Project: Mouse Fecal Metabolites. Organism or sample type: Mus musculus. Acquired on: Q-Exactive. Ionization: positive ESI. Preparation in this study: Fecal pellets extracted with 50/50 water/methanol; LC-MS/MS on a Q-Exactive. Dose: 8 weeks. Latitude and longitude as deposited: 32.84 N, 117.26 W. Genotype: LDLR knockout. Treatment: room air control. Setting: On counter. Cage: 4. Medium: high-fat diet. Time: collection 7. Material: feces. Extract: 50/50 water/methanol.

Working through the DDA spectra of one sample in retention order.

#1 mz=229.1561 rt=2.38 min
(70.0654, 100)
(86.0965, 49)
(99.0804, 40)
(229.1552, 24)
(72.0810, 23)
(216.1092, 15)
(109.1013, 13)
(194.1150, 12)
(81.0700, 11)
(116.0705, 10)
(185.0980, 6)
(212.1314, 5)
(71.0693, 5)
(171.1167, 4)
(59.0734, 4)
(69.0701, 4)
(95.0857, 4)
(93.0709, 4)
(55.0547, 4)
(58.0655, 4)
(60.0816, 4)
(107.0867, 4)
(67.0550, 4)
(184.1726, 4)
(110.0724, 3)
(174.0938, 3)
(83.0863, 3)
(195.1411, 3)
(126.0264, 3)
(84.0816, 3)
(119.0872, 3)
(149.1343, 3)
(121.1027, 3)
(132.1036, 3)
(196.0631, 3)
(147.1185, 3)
Best ion formula, uncertain: C11H21N2O3+.
Fragment ions: 229.1552 C11H21N2O3+ precursor | 116.0705 C5H10NO2+ | 109.1013 C8H13+ | 99.0804 C6H11O+ | 86.0965 C5H12N+ | 81.0700 C6H9+ | 72.0810 C4H10N+ | 70.0654 C4H8N+ | 69.0701 C5H9+

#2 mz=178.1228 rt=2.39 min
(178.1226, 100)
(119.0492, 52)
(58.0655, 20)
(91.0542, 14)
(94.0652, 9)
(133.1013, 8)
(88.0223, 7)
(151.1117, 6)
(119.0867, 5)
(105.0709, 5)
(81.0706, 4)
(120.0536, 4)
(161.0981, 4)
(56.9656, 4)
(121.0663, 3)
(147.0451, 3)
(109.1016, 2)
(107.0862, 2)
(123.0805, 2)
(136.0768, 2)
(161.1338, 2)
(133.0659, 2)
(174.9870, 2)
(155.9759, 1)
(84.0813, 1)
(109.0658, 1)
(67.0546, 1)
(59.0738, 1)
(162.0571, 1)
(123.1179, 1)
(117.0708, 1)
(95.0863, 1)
The ion is C11H16NO+.
Fragment ions: 178.1226 C11H16NO+ precursor | 151.1117 C10H15O+ (HCN lost) | 133.1013 C10H13+ (CH3NO lost) | 119.0867 C9H11+ (C2H5NO lost) | 119.0492 C8H7O+ (C3H9N lost) | 109.1016 C8H13+ (C3H3NO lost) | 105.0709 C8H9+ (C3H7NO lost) | 94.0652 C6H8N+ (C5H8O lost) | 91.0542 C7H7+ (C4H9NO lost) | 81.0706 C6H9+ (C5H7NO lost) | 58.0655 C3H8N+
Candidates for C11H16NO [M]+, with the chance of each: (2-formylphenyl)methyl-trimethylazanium, C[N+](C)(C)Cc1ccccc1C=O, p=0.16 | trimethyl(phenacyl)azanium, C[N+](C)(C)CC(=O)c1ccccc1, p=0.09 | (3-formylphenyl)methyl-trimethylazanium, C[N+](C)(C)Cc1cccc(C=O)c1, p=0.06 | none of these, p=0.69

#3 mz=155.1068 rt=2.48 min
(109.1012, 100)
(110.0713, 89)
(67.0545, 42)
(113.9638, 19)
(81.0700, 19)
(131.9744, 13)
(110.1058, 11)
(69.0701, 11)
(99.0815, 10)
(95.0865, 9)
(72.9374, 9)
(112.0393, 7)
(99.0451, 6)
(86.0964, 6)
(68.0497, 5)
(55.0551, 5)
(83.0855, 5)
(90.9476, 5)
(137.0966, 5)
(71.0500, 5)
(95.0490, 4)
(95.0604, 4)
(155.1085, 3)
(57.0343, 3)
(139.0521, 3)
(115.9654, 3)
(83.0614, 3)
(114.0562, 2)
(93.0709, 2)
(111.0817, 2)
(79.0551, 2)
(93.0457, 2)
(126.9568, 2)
Ion C9H15O2+, likely [M+H]+ of C9H14O2; structure open.
Fragment ions: 155.1085 C9H15O2+ precursor | 137.0966 C9H13O+ (H2O lost) | 109.1012 C8H13+ (CH2O2 lost) | 99.0815 C6H11O+ (C3H4O lost) | 99.0451 C5H7O2+ (C4H8 lost) | 95.0865 C7H11+ (C2H4O2 lost) | 95.0490 C6H7O+ (C3H8O lost) | 83.0855 C6H11+ (C3H4O2 lost) | 81.0700 C6H9+ (C3H6O2 lost) | 71.0500 C4H7O+ (C5H8O lost) | 69.0701 C5H9+ (C4H6O2 lost) | 67.0545 C5H7+ (C4H8O2 lost) | 55.0551 C4H7+

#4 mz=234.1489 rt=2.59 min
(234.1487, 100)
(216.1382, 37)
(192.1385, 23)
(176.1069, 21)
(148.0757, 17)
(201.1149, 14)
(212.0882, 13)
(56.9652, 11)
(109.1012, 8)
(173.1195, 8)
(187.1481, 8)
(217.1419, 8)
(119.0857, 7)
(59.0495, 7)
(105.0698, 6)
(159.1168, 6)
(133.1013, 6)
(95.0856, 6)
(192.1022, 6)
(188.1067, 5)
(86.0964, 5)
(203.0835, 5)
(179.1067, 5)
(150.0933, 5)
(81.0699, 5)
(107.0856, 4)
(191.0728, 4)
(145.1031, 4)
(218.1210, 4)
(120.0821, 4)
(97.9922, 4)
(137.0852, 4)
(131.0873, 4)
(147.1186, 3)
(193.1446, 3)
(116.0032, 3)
The ion is C14H20NO2+.
Fragment ions: 234.1487 C14H20NO2+ precursor | 216.1382 C14H18NO+ (H2O lost) | 192.1385 C12H18NO+ (C2H2O lost) | 192.1022 C11H14NO2+ (C3H6 lost) | 188.1067 C12H14NO+ (C2H6O lost) | 179.1067 C11H15O2+ (C3H5N lost) | 176.1069 C11H14NO+ (C3H6O lost) | 159.1168 C12H15+ (C2H5NO2 lost) | 148.0757 C9H10NO+ (C5H10O lost) | 133.1013 C10H13+ | 120.0821 C8H10N+ | 119.0857 C9H11+ | 109.1012 C8H13+ | 107.0856 C8H11+ | 105.0698 C8H9+ | 95.0856 C7H11+ | 86.0964 C5H12N+ | 81.0699 C6H9+ | 59.0495 C3H7O+

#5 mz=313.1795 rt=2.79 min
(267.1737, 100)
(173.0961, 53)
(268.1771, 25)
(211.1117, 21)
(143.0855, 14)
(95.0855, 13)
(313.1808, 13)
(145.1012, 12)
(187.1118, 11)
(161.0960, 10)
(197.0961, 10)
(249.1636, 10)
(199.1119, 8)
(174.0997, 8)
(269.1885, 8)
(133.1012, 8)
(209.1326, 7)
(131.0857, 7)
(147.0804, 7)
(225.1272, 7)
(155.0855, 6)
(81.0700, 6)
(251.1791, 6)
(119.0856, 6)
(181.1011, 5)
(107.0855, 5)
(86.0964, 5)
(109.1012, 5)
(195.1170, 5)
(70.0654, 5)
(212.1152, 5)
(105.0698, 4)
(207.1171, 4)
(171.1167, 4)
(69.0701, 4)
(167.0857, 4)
The ion is C20H25O3+.
Fragment ions: 313.1808 C20H25O3+ precursor | 269.1885 C19H25O+ (CO2 lost) | 267.1737 C19H23O+ (CH2O2 lost) | 251.1791 C19H23+ (CH2O3 lost) | 249.1636 C19H21+ (CH2O2 + H2O lost) | 225.1272 C16H17O+ (C4H8O2 lost) | 211.1117 C15H15O+ | 209.1326 C16H17+ | 199.1119 C14H15O+ | 197.0961 C14H13O+ | 195.1170 C15H15+ | 187.1118 C13H15O+ | 181.1011 C14H13+ | 173.0961 C12H13O+ | 161.0960 C11H13O+ | 155.0855 C12H11+ | 147.0804 C10H11O+ | 145.1012 C11H13+ | 143.0855 C11H11+ | 133.1012 C10H13+ | 131.0857 C10H11+ | 119.0856 C9H11+ | 109.1012 C8H13+ | 107.0855 C8H11+ | 105.0698 C8H9+ | 95.0855 C7H11+ | 81.0700 C6H9+

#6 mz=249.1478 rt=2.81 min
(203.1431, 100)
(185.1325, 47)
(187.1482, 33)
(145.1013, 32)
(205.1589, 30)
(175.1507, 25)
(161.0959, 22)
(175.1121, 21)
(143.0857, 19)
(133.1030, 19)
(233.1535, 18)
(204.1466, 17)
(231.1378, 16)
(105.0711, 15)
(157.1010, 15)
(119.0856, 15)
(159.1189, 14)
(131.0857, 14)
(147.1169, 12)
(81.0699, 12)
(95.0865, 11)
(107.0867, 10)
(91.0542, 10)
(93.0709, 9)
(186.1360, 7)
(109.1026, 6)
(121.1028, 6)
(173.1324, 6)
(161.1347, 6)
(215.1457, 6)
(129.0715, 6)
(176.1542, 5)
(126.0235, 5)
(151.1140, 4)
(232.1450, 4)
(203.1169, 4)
Ion C15H21O3+, likely [M+H]+ of C15H20O3; structure open.
Fragment ions: 231.1378 C15H19O2+ (H2O lost) | 205.1589 C14H21O+ (CO2 lost) | 203.1431 C14H19O+ (CH2O2 lost) | 187.1482 C14H19+ (CH2O3 lost) | 185.1325 C14H17+ (CH2O2 + H2O lost) | 175.1121 C12H15O+ (C3H6O2 lost) | 173.1324 C13H17+ (C2H4O3 lost) | 161.0959 C11H13O+ (C4H8O2 lost) | 157.1010 C12H13+ (C3H8O3 lost) | 147.1169 C11H15+ | 145.1013 C11H13+ | 143.0857 C11H11+ | 131.0857 C10H11+ | 119.0856 C9H11+ | 107.0867 C8H11+ | 105.0711 C8H9+ | 95.0865 C7H11+ | 93.0709 C7H9+ | 91.0542 C7H7+ | 81.0699 C6H9+

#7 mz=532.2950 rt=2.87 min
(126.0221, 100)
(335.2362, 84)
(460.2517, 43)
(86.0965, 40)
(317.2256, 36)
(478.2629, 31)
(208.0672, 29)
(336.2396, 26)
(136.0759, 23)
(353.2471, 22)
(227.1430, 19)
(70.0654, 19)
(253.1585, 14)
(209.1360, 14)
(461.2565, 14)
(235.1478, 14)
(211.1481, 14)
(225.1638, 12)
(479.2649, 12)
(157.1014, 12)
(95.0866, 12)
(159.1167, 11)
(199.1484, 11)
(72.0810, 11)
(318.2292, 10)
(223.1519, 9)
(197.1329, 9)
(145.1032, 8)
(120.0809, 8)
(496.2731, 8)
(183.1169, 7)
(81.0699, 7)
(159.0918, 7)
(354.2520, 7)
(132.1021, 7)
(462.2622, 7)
Ion C26H46NO8S+, likely [M+H]+ of C26H45NO8S; structure open.
Fragment ions: 496.2731 C26H42NO6S+ (2 H2O lost) | 478.2629 C26H40NO5S+ (3 H2O lost) | 460.2517 C26H38NO4S+ (H8O4 lost) | 353.2471 C24H33O2+ | 335.2362 C24H31O+ | 317.2256 C24H29+ | 253.1585 C18H21O+ | 235.1478 C18H19+ | 227.1430 C16H19O+ | 225.1638 C17H21+ | 223.1519 C14H23S+ | 211.1481 C16H19+ | 209.1360 C13H21S+ | 199.1484 C15H19+ | 197.1329 C15H17+ | 183.1169 C14H15+ | 159.1167 C12H15+ | 157.1014 C12H13+ | 145.1032 C8H17S+ | 136.0759 C8H10NO+ | 132.1021 C6H14NO2+ | 126.0221 C2H8NO3S+ | 120.0809 C8H10N+ | 95.0866 C7H11+ | 86.0965 C5H12N+ | 81.0699 C6H9+ | 72.0810 C4H10N+ | 70.0654 C4H8N+
Candidates for C26H45NO8S [M+H]+, with the chance of each: CC(CCC(=O)NCCS(=O)(=O)O)C1CCC2(O)C3C(O)CC4CC(O)CC(O)C4(C)C3CCC12C, p=0.04 | CC(CCC(=O)NCCS(=O)(=O)O)C1CCC2C3C(O)C(O)C4CC(O)CCC4(C)C3CC(O)C12C (in silico), p=0.03 | CC(CCC(=O)NCCS(=O)(=O)O)C1C(O)CC2C3C(O)C(O)C4CC(O)CCC4(C)C3CCC21C (in silico), p=0.03 | none of these, p=0.90

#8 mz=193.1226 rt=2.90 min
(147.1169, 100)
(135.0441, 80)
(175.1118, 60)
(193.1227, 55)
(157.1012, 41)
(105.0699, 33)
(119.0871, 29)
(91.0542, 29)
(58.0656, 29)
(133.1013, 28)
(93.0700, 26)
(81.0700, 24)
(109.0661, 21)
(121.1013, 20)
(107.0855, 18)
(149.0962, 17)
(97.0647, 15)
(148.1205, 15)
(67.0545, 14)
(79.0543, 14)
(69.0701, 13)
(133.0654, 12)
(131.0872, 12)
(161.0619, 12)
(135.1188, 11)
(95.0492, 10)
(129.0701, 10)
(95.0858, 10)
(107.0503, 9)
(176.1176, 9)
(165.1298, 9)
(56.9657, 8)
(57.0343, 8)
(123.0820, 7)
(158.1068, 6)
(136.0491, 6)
The ion is C12H17O2+. Possibly formed in the source.
Fragment ions: 193.1227 C12H17O2+ precursor | 175.1118 C12H15O+ (H2O lost) | 157.1012 C12H13+ (2 H2O lost) | 149.0962 C10H13O+ (C2H4O lost) | 147.1169 C11H15+ (CH2O2 lost) | 135.0441 C8H7O2+ (C4H10 lost) | 133.1013 C10H13+ (C2H4O2 lost) | 133.0654 C9H9O+ (C3H8O lost) | 129.0701 C10H9+ (C2H8O2 lost) | 121.1013 C9H13+ (C3H4O2 lost) | 109.0661 C7H9O+ (C5H8O lost) | 107.0855 C8H11+ (C4H6O2 lost) | 107.0503 C7H7O+ (C5H10O lost) | 105.0699 C8H9+ (C4H8O2 lost) | 97.0647 C6H9O+ (C6H8O lost) | 95.0858 C7H11+ (C5H6O2 lost) | 95.0492 C6H7O+ (C6H10O lost) | 93.0700 C7H9+ | 91.0542 C7H7+ | 81.0700 C6H9+ | 79.0543 C6H7+ | 69.0701 C5H9+ | 67.0545 C5H7+ | 57.0343 C3H5O+

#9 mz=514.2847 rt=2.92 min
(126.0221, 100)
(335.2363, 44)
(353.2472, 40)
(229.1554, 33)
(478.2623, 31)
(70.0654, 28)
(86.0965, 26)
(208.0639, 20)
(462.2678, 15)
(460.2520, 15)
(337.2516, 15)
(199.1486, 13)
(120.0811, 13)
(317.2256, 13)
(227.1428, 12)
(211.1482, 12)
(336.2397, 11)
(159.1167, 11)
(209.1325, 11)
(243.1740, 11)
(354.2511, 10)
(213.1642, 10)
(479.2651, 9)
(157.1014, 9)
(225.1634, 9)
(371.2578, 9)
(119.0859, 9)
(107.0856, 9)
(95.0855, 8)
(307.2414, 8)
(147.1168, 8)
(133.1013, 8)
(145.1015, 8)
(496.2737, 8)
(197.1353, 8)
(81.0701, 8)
Ion C26H44NO7S+, likely [M+H]+ of C26H43NO7S; structure open.
Fragment ions: 496.2737 C26H42NO6S+ (H2O lost) | 478.2623 C26H40NO5S+ (2 H2O lost) | 460.2520 C26H38NO4S+ (3 H2O lost) | 371.2578 C24H35O3+ | 353.2472 C24H33O2+ | 337.2516 C24H33O+ | 335.2363 C24H31O+ | 317.2256 C24H29+ | 307.2414 C23H31+ | 243.1740 C17H23O+ | 227.1428 C16H19O+ | 225.1634 C17H21+ | 213.1642 C16H21+ | 211.1482 C16H19+ | 209.1325 C16H17+ | 208.0639 C7H14NO4S+ | 199.1486 C15H19+ | 197.1353 C12H21S+ | 159.1167 C12H15+ | 157.1014 C12H13+ | 147.1168 C11H15+ | 145.1015 C11H13+ | 133.1013 C10H13+ | 126.0221 C2H8NO3S+ | 120.0811 C8H10N+ | 119.0859 C9H11+ | 107.0856 C8H11+ | 95.0855 C7H11+ | 86.0965 C5H12N+ | 81.0701 C6H9+ | 70.0654 C4H8N+
Candidates for C26H43NO7S [M+H]+, with the chance of each: 7-oxo-taurodeoxycholate, CC(CCC(=O)NCCS(=O)(=O)O)C1CCC2C3C(=O)CC4CC(O)CCC4(C)C3CC(O)C12C, p=0.18 | CC(CCC(=O)NCCS(=O)(=O)O)C1CCC2C3C(=O)C(O)C4CC(O)CCC4(C)C3CCC12C (in silico), p=0.04 | CC(CCC(=O)NCCS(=O)(=O)O)C1CC(O)C2=C3CCC4CC(O)CCC4(C)C3CC(O)C21C (in silico), p=0.03 | none of these, p=0.75

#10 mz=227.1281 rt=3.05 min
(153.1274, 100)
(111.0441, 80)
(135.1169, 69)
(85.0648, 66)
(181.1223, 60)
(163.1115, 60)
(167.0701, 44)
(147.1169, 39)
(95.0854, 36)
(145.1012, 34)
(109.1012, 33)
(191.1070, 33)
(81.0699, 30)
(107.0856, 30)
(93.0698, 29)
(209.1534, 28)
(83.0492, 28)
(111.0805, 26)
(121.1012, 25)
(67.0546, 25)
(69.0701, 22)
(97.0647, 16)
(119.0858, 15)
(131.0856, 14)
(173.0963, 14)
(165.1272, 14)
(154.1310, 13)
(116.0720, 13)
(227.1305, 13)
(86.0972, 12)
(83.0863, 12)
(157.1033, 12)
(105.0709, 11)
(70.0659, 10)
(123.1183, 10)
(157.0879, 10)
Level 4: C12H18O4 | [M+H]+.
Fragment ions: 227.1305 C12H19O4+ precursor | 191.1070 C12H15O2+ (2 H2O lost) | 181.1223 C11H17O2+ (CH2O2 lost) | 173.0963 C12H13O+ (3 H2O lost) | 167.0701 C9H11O3+ (C3H8O lost) | 165.1272 C11H17O+ (CH2O3 lost) | 163.1115 C11H15O+ (CH2O2 + H2O lost) | 153.1274 C10H17O+ (C2H2O3 lost) | 147.1169 C11H15+ (CH4O4 lost) | 145.1012 C11H13+ (CH6O4 lost) | 135.1169 C10H15+ (C2H4O4 lost) | 131.0856 C10H11+ (C2H8O4 lost) | 121.1012 C9H13+ | 119.0858 C9H11+ | 111.0805 C7H11O+ | 111.0441 C6H7O2+ | 109.1012 C8H13+ | 107.0856 C8H11+ | 105.0709 C8H9+ | 97.0647 C6H9O+ | 95.0854 C7H11+ | 93.0698 C7H9+ | 85.0648 C5H9O+ | 83.0863 C6H11+ | 83.0492 C5H7O+ | 81.0699 C6H9+ | 69.0701 C5H9+ | 67.0546 C5H7+

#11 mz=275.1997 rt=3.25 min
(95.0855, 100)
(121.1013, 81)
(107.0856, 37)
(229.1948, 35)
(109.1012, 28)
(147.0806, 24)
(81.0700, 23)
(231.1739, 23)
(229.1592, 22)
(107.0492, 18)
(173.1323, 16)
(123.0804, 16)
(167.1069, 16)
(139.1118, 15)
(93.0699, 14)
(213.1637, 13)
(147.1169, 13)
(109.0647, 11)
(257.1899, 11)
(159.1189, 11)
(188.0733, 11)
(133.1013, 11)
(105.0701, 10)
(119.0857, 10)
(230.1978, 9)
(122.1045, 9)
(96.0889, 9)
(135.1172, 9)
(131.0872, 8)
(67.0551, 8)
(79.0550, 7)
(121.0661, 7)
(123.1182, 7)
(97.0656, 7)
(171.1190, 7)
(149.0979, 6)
The ion is C18H27O2+.
Fragment ions: 257.1899 C18H25O+ (H2O lost) | 231.1739 C16H23O+ (C2H4O lost) | 229.1948 C17H25+ (CH2O2 lost) | 229.1592 C16H21O+ (C2H6O lost) | 213.1637 C16H21+ (C2H6O2 lost) | 173.1323 C13H17+ | 167.1069 C10H15O2+ | 147.1169 C11H15+ | 147.0806 C10H11O+ | 139.1118 C9H15O+ | 135.1172 C10H15+ | 133.1013 C10H13+ | 123.0804 C8H11O+ | 121.1013 C9H13+ | 121.0661 C8H9O+ | 119.0857 C9H11+ | 109.1012 C8H13+ | 109.0647 C7H9O+ | 107.0856 C8H11+ | 107.0492 C7H7O+ | 105.0701 C8H9+ | 97.0656 C6H9O+ | 95.0855 C7H11+ | 93.0699 C7H9+ | 81.0700 C6H9+ | 79.0550 C6H7+ | 67.0551 C5H7+

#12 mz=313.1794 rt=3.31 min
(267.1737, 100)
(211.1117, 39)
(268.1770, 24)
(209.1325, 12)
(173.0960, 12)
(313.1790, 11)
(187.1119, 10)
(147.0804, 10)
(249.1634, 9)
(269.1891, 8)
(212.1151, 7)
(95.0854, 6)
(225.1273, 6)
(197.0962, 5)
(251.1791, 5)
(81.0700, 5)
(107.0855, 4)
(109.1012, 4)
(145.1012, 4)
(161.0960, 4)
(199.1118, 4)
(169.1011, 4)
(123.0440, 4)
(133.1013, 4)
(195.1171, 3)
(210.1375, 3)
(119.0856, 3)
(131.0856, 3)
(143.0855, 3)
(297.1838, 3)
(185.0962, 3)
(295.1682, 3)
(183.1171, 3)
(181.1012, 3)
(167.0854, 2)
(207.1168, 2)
The ion is C20H25O3+.
Fragment ions: 313.1790 C20H25O3+ precursor | 269.1891 C19H25O+ (CO2 lost) | 267.1737 C19H23O+ (CH2O2 lost) | 251.1791 C19H23+ (CH2O3 lost) | 249.1634 C19H21+ (CH2O2 + H2O lost) | 225.1273 C16H17O+ (C4H8O2 lost) | 211.1117 C15H15O+ | 209.1325 C16H17+ | 197.0962 C14H13O+ | 187.1119 C13H15O+ | 173.0960 C12H13O+ | 161.0960 C11H13O+ | 147.0804 C10H11O+ | 145.1012 C11H13+ | 109.1012 C8H13+ | 107.0855 C8H11+ | 95.0854 C7H11+ | 81.0700 C6H9+

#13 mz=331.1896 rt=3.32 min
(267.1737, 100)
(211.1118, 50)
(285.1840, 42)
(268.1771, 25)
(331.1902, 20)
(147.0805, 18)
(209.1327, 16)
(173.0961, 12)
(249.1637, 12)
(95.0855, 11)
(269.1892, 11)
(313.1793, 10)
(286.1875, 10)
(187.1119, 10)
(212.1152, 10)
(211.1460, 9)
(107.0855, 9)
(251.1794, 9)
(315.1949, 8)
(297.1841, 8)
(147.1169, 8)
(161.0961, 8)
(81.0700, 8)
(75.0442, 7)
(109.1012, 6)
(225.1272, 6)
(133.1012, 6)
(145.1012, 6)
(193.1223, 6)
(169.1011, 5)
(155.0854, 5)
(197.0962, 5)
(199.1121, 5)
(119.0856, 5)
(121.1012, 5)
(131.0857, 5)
The ion is C20H27O4+.
Fragment ions: 331.1902 C20H27O4+ precursor | 313.1793 C20H25O3+ (H2O lost) | 285.1840 C19H25O2+ (CH2O2 lost) | 269.1892 C19H25O+ (CH2O3 lost) | 267.1737 C19H23O+ (CH2O2 + H2O lost) | 251.1794 C19H23+ (CH4O4 lost) | 249.1637 C19H21+ (CH6O4 lost) | 225.1272 C16H17O+ | 211.1118 C15H15O+ | 209.1327 C16H17+ | 199.1121 C14H15O+ | 197.0962 C14H13O+ | 193.1223 C12H17O2+ | 187.1119 C13H15O+ | 173.0961 C12H13O+ | 169.1011 C13H13+ | 161.0961 C11H13O+ | 155.0854 C12H11+ | 147.1169 C11H15+ | 147.0805 C10H11O+ | 145.1012 C11H13+ | 133.1012 C10H13+ | 131.0857 C10H11+ | 121.1012 C9H13+ | 119.0856 C9H11+ | 109.1012 C8H13+ | 107.0855 C8H11+ | 95.0855 C7H11+ | 81.0700 C6H9+ | 75.0442 C3H7O2+

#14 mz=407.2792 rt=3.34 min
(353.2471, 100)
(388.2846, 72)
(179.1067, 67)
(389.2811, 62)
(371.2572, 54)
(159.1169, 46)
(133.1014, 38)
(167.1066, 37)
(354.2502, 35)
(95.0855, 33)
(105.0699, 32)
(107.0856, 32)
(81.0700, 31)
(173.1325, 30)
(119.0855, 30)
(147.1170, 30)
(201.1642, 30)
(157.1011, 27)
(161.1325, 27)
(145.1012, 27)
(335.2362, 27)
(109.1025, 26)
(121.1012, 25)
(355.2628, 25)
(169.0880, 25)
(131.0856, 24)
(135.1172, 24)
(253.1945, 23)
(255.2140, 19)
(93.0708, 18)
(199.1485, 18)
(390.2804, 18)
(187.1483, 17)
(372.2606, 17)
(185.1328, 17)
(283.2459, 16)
Ion C24H39O5+, likely [M+H]+ of C24H38O5; structure open.
Fragment ions: 371.2572 C24H35O3+ (2 H2O lost) | 353.2471 C24H33O2+ (3 H2O lost) | 335.2362 C24H31O+ (H8O4 lost) | 201.1642 C15H21+ | 199.1485 C15H19+ | 187.1483 C14H19+ | 185.1328 C14H17+ | 179.1067 C11H15O2+ | 173.1325 C13H17+ | 167.1066 C10H15O2+ | 161.1325 C12H17+ | 159.1169 C12H15+ | 157.1011 C12H13+ | 147.1170 C11H15+ | 145.1012 C11H13+ | 135.1172 C10H15+ | 133.1014 C10H13+ | 131.0856 C10H11+ | 121.1012 C9H13+ | 119.0855 C9H11+ | 109.1025 C8H13+ | 107.0856 C8H11+ | 105.0699 C8H9+ | 95.0855 C7H11+ | 93.0708 C7H9+ | 81.0700 C6H9+

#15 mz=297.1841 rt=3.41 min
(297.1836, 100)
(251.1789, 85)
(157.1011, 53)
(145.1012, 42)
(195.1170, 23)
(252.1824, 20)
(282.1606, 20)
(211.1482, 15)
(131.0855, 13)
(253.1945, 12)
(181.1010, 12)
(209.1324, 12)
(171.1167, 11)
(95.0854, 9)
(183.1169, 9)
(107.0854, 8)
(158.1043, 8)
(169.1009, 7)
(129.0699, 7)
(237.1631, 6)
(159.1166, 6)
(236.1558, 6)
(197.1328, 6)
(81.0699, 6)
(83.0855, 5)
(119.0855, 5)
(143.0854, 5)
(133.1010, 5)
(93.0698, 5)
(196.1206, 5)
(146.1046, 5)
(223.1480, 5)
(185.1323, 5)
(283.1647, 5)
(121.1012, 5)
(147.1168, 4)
The ion is C20H25O2+.
Fragment ions: 297.1836 C20H25O2+ precursor | 253.1945 C19H25+ (CO2 lost) | 251.1789 C19H23+ (CH2O2 lost) | 237.1631 C18H21+ (C2H4O2 lost) | 223.1480 C17H19+ (C3H6O2 lost) | 211.1482 C16H19+ (C4H6O2 lost) | 209.1324 C16H17+ (C4H8O2 lost) | 197.1328 C15H17+ | 195.1170 C15H15+ | 185.1323 C14H17+ | 183.1169 C14H15+ | 181.1010 C14H13+ | 171.1167 C13H15+ | 169.1009 C13H13+ | 159.1166 C12H15+ | 157.1011 C12H13+ | 147.1168 C11H15+ | 145.1012 C11H13+ | 143.0854 C11H11+ | 133.1010 C10H13+ | 131.0855 C10H11+ | 129.0699 C10H9+ | 121.1012 C9H13+ | 119.0855 C9H11+ | 107.0854 C8H11+ | 95.0854 C7H11+ | 93.0698 C7H9+ | 83.0855 C6H11+ | 81.0699 C6H9+
Candidates, with the chance of each: CC(C)(O)c1ccc2c(c1)C(O)CC1C(C)(C(=O)O)CCCC21C as [M+H-2H2O]+, p=0.19 | C=C(C)c1ccc2c(c1)C=CC1C(C)(C(=O)O)CCCC21C as [M+H]+, p=0.05 | none of these, p=0.76

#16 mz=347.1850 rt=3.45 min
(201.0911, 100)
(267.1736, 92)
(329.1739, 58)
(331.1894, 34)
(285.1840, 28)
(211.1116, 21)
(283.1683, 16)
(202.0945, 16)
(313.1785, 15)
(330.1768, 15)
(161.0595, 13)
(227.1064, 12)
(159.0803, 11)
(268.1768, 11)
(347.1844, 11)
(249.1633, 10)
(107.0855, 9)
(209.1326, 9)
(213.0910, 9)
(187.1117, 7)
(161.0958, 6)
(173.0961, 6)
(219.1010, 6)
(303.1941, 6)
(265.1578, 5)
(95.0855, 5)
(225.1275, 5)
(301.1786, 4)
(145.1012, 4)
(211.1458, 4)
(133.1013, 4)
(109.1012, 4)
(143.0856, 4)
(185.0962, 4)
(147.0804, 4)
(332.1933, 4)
The ion is C20H27O5+.
Fragment ions: 347.1844 C20H27O5+ precursor | 329.1739 C20H25O4+ (H2O lost) | 303.1941 C19H27O3+ (CO2 lost) | 301.1786 C19H25O3+ (CH2O2 lost) | 285.1840 C19H25O2+ (CH2O3 lost) | 283.1683 C19H23O2+ (CH2O2 + H2O lost) | 267.1736 C19H23O+ (CH4O4 lost) | 265.1578 C19H21O+ (CH6O4 lost) | 249.1633 C19H21+ (CH6O5 lost) | 227.1064 C15H15O2+ | 225.1275 C16H17O+ | 219.1010 C13H15O3+ | 213.0910 C14H13O2+ | 211.1116 C15H15O+ | 209.1326 C16H17+ | 201.0911 C13H13O2+ | 187.1117 C13H15O+ | 173.0961 C12H13O+ | 161.0958 C11H13O+ | 161.0595 C10H9O2+ | 159.0803 C11H11O+ | 145.1012 C11H13+ | 143.0856 C11H11+ | 133.1013 C10H13+ | 109.1012 C8H13+ | 107.0855 C8H11+ | 95.0855 C7H11+

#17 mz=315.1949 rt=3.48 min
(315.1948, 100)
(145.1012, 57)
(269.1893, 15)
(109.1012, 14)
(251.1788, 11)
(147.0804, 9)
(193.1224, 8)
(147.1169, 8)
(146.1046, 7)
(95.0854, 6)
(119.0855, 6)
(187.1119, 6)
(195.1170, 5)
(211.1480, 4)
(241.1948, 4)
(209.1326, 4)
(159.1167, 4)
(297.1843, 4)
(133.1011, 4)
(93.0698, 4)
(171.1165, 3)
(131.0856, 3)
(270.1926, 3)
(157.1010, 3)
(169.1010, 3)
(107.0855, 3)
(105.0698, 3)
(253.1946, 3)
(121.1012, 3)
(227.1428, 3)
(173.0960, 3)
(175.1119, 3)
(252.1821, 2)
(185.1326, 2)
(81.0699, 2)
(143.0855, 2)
The ion is C20H27O3+.
Fragment ions: 315.1948 C20H27O3+ precursor | 297.1843 C20H25O2+ (H2O lost) | 269.1893 C19H25O+ (CH2O2 lost) | 253.1946 C19H25+ (CH2O3 lost) | 251.1788 C19H23+ (CH2O2 + H2O lost) | 241.1948 C18H25+ (C2H2O3 lost) | 227.1428 C16H19O+ (C4H8O2 lost) | 211.1480 C16H19+ | 209.1326 C16H17+ | 195.1170 C15H15+ | 193.1224 C12H17O2+ | 187.1119 C13H15O+ | 185.1326 C14H17+ | 175.1119 C12H15O+ | 173.0960 C12H13O+ | 171.1165 C13H15+ | 169.1010 C13H13+ | 159.1167 C12H15+ | 157.1010 C12H13+ | 147.1169 C11H15+ | 147.0804 C10H11O+ | 145.1012 C11H13+ | 143.0855 C11H11+ | 133.1011 C10H13+ | 131.0856 C10H11+ | 121.1012 C9H13+ | 119.0855 C9H11+ | 109.1012 C8H13+ | 107.0855 C8H11+ | 105.0698 C8H9+ | 95.0854 C7H11+ | 93.0698 C7H9+ | 81.0699 C6H9+

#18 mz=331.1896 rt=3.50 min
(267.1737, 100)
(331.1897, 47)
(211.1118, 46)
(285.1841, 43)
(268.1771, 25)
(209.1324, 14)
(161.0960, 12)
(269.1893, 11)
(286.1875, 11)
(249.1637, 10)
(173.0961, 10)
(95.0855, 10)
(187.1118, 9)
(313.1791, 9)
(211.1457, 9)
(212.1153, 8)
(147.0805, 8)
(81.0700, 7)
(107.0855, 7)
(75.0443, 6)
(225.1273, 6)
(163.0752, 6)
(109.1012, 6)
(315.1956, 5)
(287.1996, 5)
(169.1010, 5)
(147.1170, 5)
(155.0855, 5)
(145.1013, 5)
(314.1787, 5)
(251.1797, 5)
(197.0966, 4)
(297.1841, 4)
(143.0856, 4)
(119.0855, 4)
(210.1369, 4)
The ion is C20H27O4+.
Fragment ions: 331.1897 C20H27O4+ precursor | 313.1791 C20H25O3+ (H2O lost) | 287.1996 C19H27O2+ (CO2 lost) | 285.1841 C19H25O2+ (CH2O2 lost) | 269.1893 C19H25O+ (CH2O3 lost) | 267.1737 C19H23O+ (CH2O2 + H2O lost) | 251.1797 C19H23+ (CH4O4 lost) | 249.1637 C19H21+ (CH6O4 lost) | 225.1273 C16H17O+ | 211.1118 C15H15O+ | 209.1324 C16H17+ | 197.0966 C14H13O+ | 187.1118 C13H15O+ | 173.0961 C12H13O+ | 169.1010 C13H13+ | 163.0752 C10H11O2+ | 161.0960 C11H13O+ | 155.0855 C12H11+ | 147.1170 C11H15+ | 147.0805 C10H11O+ | 145.1013 C11H13+ | 143.0856 C11H11+ | 119.0855 C9H11+ | 109.1012 C8H13+ | 107.0855 C8H11+ | 95.0855 C7H11+ | 81.0700 C6H9+ | 75.0443 C3H7O2+
